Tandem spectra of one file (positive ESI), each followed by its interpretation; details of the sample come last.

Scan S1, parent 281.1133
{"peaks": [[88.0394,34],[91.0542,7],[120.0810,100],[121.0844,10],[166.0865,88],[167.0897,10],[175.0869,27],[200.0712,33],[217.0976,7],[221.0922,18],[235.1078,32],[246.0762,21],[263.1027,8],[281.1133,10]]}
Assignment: Main product ions: 166.0865 C9H12NO2+, 120.0810 C8H10N+. [M+H]+ of Asp-Phe (C13H16N2O5); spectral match. NC(CC(=O)O)C(O)=NC(Cc1ccccc1)C(=O)O. Retention time: 1.0 min.

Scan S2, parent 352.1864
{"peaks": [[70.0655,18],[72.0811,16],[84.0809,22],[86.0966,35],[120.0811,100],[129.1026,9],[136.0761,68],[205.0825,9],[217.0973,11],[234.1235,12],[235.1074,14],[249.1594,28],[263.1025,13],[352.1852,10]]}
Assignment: Fragments: 136.0761 C8H10NO+, 120.0811 C8H10N+. C17H26N3O5+; most likely C17H25N3O5 as [M+H]+. No structure assigned. Confidence 0.98. Retention time: 1.1 min.
Chance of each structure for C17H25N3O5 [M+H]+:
  Tyr-Leu-Gly, CC(C)CC(NC(=O)C(N)Cc1ccc(O)cc1)C(=O)NCC(=O)O 7%
  Leu-Tyr-Gly, CC(C)CC(N)C(=O)NC(Cc1ccc(O)cc1)C(=O)NCC(=O)O 6%
  Phe-Ser-Val, CC(C)C(NC(=O)C(CO)NC(=O)C(N)Cc1ccccc1)C(=O)O 4%
  other 83%

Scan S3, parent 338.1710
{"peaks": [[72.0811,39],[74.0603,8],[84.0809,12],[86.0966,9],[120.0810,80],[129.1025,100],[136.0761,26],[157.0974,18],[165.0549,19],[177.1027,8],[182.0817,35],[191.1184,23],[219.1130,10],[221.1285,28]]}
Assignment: Main product ions: 129.1025 C6H13N2O+, 120.0810 C8H10N+, 72.0811 C4H10N+. C16H24N3O5+; most likely C16H23N3O5 as [M+H]+. No structure assigned. Confidence 0.97. Retention time: 1.0 min.
Chance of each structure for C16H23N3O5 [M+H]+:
  Gly-Val-Tyr, CC(C)C(NC(=O)CN)C(=O)NC(Cc1ccc(O)cc1)C(=O)O 19%
  Val-Gly-Tyr, CC(C)C(N)C(=O)NCC(=O)NC(Cc1ccc(O)cc1)C(=O)O 4%
  other 77%

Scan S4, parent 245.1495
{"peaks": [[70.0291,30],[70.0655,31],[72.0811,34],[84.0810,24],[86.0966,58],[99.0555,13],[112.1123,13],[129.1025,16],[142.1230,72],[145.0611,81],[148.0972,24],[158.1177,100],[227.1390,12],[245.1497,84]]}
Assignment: Fragment formulas: 158.1177 C8H16NO2+, 145.0611 C5H9N2O3+, 142.1230 C8H16NO+, 86.0966 C5H12N+, 72.0811 C4H10N+, 70.0655 C4H8N+. Ion formula C11H21N2O4+; adduct and structure open. Likely class: Carboxylic acids and derivatives. Confidence 0.99. Retention time: 1.1 min.

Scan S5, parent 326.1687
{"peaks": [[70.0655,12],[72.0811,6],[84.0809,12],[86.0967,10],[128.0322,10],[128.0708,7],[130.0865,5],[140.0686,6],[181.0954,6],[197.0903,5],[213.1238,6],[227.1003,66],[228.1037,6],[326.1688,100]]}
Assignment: Assigned ions: 227.1003 C8H16N2NaO4+, 128.0708 C6H10NO2+, 128.0322 C3H7NNaO3+, 86.0967 C5H12N+, 84.0809 C5H10N+, 70.0655 C4H8N+. C13H25N3NaO5+; most likely C13H25N3O5 as [M+Na]+. No structure assigned. Confidence 0.95. Retention time: 0.8 min.
Chance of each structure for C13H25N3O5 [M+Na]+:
  Ser-Val-Val, CC(C)C(NC(=O)C(NC(=O)C(N)CO)C(C)C)C(=O)O 51%
  other 49%

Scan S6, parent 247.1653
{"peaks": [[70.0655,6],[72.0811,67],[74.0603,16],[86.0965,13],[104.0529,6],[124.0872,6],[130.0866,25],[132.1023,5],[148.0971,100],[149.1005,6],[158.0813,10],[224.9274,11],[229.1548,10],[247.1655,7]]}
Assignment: Main product ions: 148.0971 C6H14NO3+, 130.0866 C6H12NO2+, 72.0811 C4H10N+. Ion formula C11H23N2O4+; adduct and structure open. Likely class: Carboxylic acids and derivatives. Confidence 1.00. Retention time: 0.9 min.

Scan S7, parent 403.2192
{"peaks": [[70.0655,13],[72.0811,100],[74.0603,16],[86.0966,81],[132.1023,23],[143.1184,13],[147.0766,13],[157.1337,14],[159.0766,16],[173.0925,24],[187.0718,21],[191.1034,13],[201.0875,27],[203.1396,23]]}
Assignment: Fragment formulas: 201.0875 C8H13N2O4+, 86.0966 C5H12N+, 72.0811 C4H10N+. C17H31N4O7+; most likely C17H30N4O7 as [M+H]+. No structure assigned. Confidence 0.92. Retention time: 1.2 min.

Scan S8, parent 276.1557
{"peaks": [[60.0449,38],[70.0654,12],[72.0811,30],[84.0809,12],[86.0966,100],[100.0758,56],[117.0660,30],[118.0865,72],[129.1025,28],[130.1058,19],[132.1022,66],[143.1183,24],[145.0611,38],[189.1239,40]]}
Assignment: Assigned ions: 132.1022 C6H14NO2+, 118.0865 C5H12NO2+, 100.0758 C5H10NO+, 86.0966 C5H12N+. C11H22N3O5+; most likely C11H21N3O5 as [M+H]+. No structure assigned. Confidence 0.98. Retention time: 0.7 min.
Chance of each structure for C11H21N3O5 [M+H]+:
  Ser-Gly-Ile, CCC(C)C(NC(=O)CNC(=O)C(N)CO)C(=O)O 6%
  Ser-Gly-Leu, CC(C)CC(NC(=O)CNC(=O)C(N)CO)C(=O)O 5%
  other 89%

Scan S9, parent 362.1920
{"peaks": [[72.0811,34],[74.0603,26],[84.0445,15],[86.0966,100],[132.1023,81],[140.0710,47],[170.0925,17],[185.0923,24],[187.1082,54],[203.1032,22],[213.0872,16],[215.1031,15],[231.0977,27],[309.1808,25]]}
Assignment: C15H28N3O7+; most likely C15H27N3O7 as [M+H]+. No structure assigned. Confidence 0.95. Retention time: 1.1 min.

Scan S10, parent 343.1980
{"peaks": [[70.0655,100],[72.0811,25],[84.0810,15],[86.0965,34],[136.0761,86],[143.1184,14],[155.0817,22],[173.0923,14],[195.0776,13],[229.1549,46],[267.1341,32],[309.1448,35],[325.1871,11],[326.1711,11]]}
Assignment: C15H27N4O5+; most likely C15H26N4O5 as [M+H]+. No structure assigned. Confidence 0.95. Retention time: 1.3 min.

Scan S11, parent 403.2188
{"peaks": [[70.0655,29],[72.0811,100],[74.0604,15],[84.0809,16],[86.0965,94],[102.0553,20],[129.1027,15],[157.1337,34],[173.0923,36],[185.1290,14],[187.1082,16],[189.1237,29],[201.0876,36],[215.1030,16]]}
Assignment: Fragment formulas: 201.0876 C8H13N2O4+, 173.0923 C7H13N2O3+, 157.1337 C8H17N2O+, 86.0965 C5H12N+, 72.0811 C4H10N+, 70.0655 C4H8N+. C17H31N4O7+; most likely C17H30N4O7 as [M+H]+. No structure assigned. Confidence 0.94. Retention time: 0.8 min.

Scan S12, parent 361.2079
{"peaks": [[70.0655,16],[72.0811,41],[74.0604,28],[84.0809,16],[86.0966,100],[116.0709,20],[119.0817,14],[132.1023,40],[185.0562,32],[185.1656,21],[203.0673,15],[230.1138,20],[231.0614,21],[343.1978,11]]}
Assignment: Fragments: 185.0562 C7H9N2O4+, 132.1023 C6H14NO2+, 86.0966 C5H12N+, 72.0811 C4H10N+. C15H29N4O6+; most likely C15H28N4O6 as [M+H]+. No structure assigned. Confidence 0.90. Retention time: 0.8 min.

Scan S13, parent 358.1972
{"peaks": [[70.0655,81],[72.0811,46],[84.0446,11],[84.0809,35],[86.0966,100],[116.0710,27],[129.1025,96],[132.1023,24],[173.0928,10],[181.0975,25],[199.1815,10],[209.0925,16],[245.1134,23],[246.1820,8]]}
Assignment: Fragments: 129.1025 C6H13N2O+, 86.0966 C5H12N+. C16H28N3O6+; most likely C16H27N3O6 as [M+H]+. No structure assigned. Likely class: Carboxylic acids and derivatives. Confidence 0.95. Retention time: 1.1 min.
Chance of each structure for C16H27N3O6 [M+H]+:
  Pro-Glu-Ile, CCC(C)C(NC(=O)C(CCC(=O)O)NC(=O)C1CCCN1)C(=O)O 12%
  Glu-Ile-Pro, CCC(C)C(NC(=O)C(N)CCC(=O)O)C(=O)N1CCCC1C(=O)O 3%
  other 85%

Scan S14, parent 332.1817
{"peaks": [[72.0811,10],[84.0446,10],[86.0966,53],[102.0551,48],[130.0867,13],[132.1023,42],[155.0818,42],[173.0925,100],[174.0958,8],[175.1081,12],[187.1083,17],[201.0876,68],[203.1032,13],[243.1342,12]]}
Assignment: Main product ions: 201.0876 C8H13N2O4+, 173.0925 C7H13N2O3+, 102.0551 C4H8NO2+, 86.0966 C5H12N+. C14H26N3O6+; most likely C14H25N3O6 as [M+H]+. No structure assigned. Confidence 0.96. Retention time: 1.1 min.

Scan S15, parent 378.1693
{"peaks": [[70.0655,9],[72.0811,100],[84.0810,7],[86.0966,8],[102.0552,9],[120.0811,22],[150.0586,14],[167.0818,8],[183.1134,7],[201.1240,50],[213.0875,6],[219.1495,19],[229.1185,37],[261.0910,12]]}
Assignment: Fragment formulas: 229.1185 C10H17N2O4+, 201.1240 C9H17N2O3+, 72.0811 C4H10N+. C15H28N3O6S+; most likely C15H27N3O6S as [M+H]+. No structure assigned. Likely class: Polypeptides. Confidence 0.98. Retention time: 1.2 min.
Chance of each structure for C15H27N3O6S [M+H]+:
  Val-Glu-Met, CSCCC(NC(=O)C(CCC(=O)O)NC(=O)C(N)C(C)C)C(=O)O 50%
  other 50%

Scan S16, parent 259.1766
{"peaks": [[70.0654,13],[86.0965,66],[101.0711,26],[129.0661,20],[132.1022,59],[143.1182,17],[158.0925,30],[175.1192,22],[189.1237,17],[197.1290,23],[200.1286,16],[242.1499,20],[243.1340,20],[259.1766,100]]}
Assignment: Assigned ions: 132.1022 C6H14NO2+, 86.0965 C5H12N+. C11H23N4O3+; most likely C11H22N4O3 as [M+H]+. No structure assigned. Likely class: Carboxylic acids and derivatives. Confidence 0.94. Retention time: 0.8 min.

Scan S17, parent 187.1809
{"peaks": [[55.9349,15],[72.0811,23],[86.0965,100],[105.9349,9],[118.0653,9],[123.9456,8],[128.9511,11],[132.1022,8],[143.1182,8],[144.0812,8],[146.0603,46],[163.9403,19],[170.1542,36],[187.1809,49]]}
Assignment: Peaks explained: 170.1542 C10H20NO+, 143.1182 C7H15N2O+, 86.0965 C5H12N+, 72.0811 C4H10N+. C10H23N2O+; most likely C10H22N2O as [M+H]+. No structure assigned. Likely class: Carboximidic acids and derivatives. Confidence 0.96. Retention time: 0.9 min.

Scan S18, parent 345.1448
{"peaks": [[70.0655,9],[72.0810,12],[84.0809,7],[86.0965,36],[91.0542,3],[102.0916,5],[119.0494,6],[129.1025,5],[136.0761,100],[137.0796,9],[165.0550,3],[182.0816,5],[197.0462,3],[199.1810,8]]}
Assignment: C18H20N2O5, [M+H]+: Tyr-Tyr or an isomer (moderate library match). NC(Cc1ccc(O)cc1)C(=O)NC(Cc1ccc(O)cc1)C(=O)O. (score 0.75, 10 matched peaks). Retention time: 1.2 min.

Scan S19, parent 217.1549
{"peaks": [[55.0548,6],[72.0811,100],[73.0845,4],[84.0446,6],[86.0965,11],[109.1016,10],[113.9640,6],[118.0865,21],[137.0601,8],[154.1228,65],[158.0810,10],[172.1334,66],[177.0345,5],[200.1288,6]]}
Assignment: C10H21N2O3+; most likely C10H20N2O3 as [M+H]+. No structure assigned. Likely class: Carboxylic acids and derivatives. Confidence 0.77. Retention time: 1.2 min.

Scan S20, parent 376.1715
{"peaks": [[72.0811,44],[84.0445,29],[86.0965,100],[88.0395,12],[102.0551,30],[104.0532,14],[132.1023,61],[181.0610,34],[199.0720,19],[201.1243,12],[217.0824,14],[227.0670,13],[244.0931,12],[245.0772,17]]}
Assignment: Main product ions: 181.0610 C8H9N2O3+, 132.1023 C6H14NO2+, 86.0965 C5H12N+, 72.0811 C4H10N+. C15H26N3O8+; most likely C15H25N3O8 as [M+H]+. No structure assigned. Confidence 0.96. Retention time: 1.0 min.
Chance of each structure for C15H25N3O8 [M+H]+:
  Glu-Asp-Ile, CCC(C)C(NC(=O)C(CC(=O)O)NC(=O)C(N)CCC(=O)O)C(=O)O 6%
  Glu-Asp-Leu, CC(C)CC(NC(=O)C(CC(=O)O)NC(=O)C(N)CCC(=O)O)C(=O)O 4%
  other 90%

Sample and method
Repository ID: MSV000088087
